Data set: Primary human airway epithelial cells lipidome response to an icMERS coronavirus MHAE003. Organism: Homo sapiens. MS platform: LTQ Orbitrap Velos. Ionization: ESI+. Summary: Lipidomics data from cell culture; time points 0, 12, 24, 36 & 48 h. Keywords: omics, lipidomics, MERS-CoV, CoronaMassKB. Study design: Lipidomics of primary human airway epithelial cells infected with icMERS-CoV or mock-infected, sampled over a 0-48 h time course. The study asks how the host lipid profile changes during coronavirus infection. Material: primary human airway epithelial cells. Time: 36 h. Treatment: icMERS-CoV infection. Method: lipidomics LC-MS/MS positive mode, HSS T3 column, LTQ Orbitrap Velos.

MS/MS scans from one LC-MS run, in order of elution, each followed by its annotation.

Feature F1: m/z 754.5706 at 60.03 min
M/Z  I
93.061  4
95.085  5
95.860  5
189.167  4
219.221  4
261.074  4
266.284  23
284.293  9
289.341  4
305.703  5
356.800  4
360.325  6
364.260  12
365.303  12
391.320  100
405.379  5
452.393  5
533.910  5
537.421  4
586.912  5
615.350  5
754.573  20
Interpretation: C43H81NO7P+; most likely C43H80NO7P as [M+H]+. No structure assigned. Likely class: Glycerophospholipids. (p = 1.00).
Assigned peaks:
m/z 95.085 C7H11+
m/z 266.284 C18H36N+
m/z 360.325 C24H42NO+
m/z 364.260 C18H39NO4P+
m/z 365.303 C23H41O3+
m/z 391.320 C25H43O3+
m/z 754.573 C43H81NO7P+ (precursor)

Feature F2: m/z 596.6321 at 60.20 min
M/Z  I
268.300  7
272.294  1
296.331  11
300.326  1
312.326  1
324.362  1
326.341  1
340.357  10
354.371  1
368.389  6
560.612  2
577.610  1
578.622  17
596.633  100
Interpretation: C39H82NO2+; most likely C39H81NO2 as [M+H]+. No structure assigned. (p = 0.84).
Assigned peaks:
m/z 268.300 C18H38N+
m/z 272.294 C17H38NO+
m/z 296.331 C20H42N+
m/z 300.326 C19H42NO+
m/z 312.326 C20H42NO+
m/z 324.362 C22H46N+
m/z 326.341 C21H44NO+
m/z 340.357 C22H46NO+
m/z 368.389 C24H50NO+
m/z 560.612 C39H78N+ loss of 2 H2O
m/z 578.622 C39H80NO+ loss of H2O
m/z 596.633 C39H82NO2+ (precursor)

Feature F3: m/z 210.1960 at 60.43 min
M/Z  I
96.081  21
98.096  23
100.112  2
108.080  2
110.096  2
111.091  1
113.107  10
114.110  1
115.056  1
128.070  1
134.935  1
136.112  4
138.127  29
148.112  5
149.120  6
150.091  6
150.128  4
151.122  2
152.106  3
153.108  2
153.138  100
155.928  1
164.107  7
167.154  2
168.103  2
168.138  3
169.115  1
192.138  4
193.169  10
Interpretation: C12H24N3+; most likely C12H23N3 as [M+H]+. No structure assigned. (p = 0.85).
Assigned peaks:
m/z 96.081 C6H10N+
m/z 98.096 C6H12N+
m/z 113.107 C6H13N2+ loss of C6H11N
m/z 138.127 C9H16N+ loss of C3H8N2
m/z 150.128 C10H16N+ loss of C2H8N2
m/z 153.138 C9H17N2+ loss of C3H7N
m/z 193.169 C12H21N2+ loss of NH3

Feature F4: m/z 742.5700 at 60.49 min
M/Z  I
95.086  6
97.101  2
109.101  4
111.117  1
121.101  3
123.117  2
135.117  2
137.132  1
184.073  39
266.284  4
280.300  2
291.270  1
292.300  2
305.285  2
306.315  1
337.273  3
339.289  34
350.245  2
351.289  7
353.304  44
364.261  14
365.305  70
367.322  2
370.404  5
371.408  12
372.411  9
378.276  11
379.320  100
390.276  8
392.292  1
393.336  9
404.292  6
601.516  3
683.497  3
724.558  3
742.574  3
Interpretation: The ion is C42H81NO7P+. Likely class: Glycerophospholipids. (p = 0.96).
Assigned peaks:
m/z 95.086 C7H11+
m/z 109.101 C8H13+
m/z 184.073 C5H15NO4P+
m/z 266.284 C18H36N+
m/z 339.289 C21H39O3+
m/z 351.289 C22H39O3+
m/z 353.304 C22H41O3+
m/z 364.261 C18H39NO4P+
m/z 365.305 C23H41O3+
m/z 370.404 C24H52NO+
m/z 378.276 C19H41NO4P+
m/z 379.320 C24H43O3+
m/z 390.276 C20H41NO4P+
m/z 393.336 C25H45O3+
m/z 742.574 C42H81NO7P+ (precursor)

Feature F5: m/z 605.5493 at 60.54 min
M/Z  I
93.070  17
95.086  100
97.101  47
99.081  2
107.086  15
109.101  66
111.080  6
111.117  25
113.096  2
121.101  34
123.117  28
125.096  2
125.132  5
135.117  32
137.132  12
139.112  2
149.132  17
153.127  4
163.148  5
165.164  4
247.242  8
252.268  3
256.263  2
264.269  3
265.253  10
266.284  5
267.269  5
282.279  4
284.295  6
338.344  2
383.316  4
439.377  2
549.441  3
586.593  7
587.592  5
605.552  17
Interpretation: C39H73O4+; most likely C39H74O5 as [M+H-H2O]+. No structure assigned. Likely class: Glycerolipids. (p = 0.94).
Assigned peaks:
m/z 93.070 C7H9+
m/z 95.086 C7H11+
m/z 97.101 C7H13+
m/z 107.086 C8H11+
m/z 109.101 C8H13+
m/z 111.080 C7H11O+
m/z 111.117 C8H15+
m/z 121.101 C9H13+
m/z 123.117 C9H15+
m/z 125.132 C9H17+
m/z 135.117 C10H15+
m/z 137.132 C10H17+
m/z 149.132 C11H17+
m/z 153.127 C10H17O+
m/z 163.148 C12H19+
m/z 247.242 C18H31+
m/z 265.253 C18H33O+
m/z 267.269 C18H35O+
m/z 383.316 C23H43O4+
m/z 605.552 C39H73O4+ (precursor)

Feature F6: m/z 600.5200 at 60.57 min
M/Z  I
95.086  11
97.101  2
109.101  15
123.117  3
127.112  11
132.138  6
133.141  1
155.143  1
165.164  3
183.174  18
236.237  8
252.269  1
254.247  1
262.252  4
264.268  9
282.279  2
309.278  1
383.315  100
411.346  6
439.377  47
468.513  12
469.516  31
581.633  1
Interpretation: Lipid: TG 32:0 (C35H66O6, [M+NH4]+).
Assigned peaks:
m/z 95.086 C7H11+
m/z 109.101 C8H13+
m/z 127.112 C8H15O+
m/z 132.138 C7H18NO+
m/z 183.174 C12H23O+
m/z 236.237 C16H30N+
m/z 264.268 C18H34N+
m/z 383.315 C23H43O4+
m/z 411.346 C25H47O4+
m/z 439.377 C27H51O4+
m/z 468.513 C31H66NO+

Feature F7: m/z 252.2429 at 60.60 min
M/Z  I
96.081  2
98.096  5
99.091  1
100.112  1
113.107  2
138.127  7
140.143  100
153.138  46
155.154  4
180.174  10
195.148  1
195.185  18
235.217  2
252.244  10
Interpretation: C15H30N3+; most likely C15H29N3 as [M+H]+. No structure assigned. (p = 0.98).
Assigned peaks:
m/z 98.096 C6H12N+
m/z 138.127 C9H16N+
m/z 140.143 C9H18N+
m/z 153.138 C9H17N2+ loss of C6H13N
m/z 155.154 C9H19N2+ loss of C6H11N
m/z 180.174 C12H22N+ loss of C3H8N2
m/z 195.185 C12H23N2+ loss of C3H7N
m/z 252.244 C15H30N3+ (precursor)

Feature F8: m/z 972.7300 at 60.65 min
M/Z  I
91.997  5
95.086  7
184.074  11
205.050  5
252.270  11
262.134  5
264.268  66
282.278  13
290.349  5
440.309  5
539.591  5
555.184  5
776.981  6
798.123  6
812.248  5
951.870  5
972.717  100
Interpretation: C54H102NO13+; most likely C54H101NO13 as [M+H]+. No structure assigned. Likely class: Sphingolipids. (p = 0.94).
Assigned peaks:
m/z 91.997 CH2NO4+
m/z 95.086 C7H11+
m/z 184.074 C12H10NO+
m/z 205.050 C11H9O4+
m/z 252.270 C17H34N+
m/z 264.268 C18H34N+
m/z 282.278 C18H36NO+
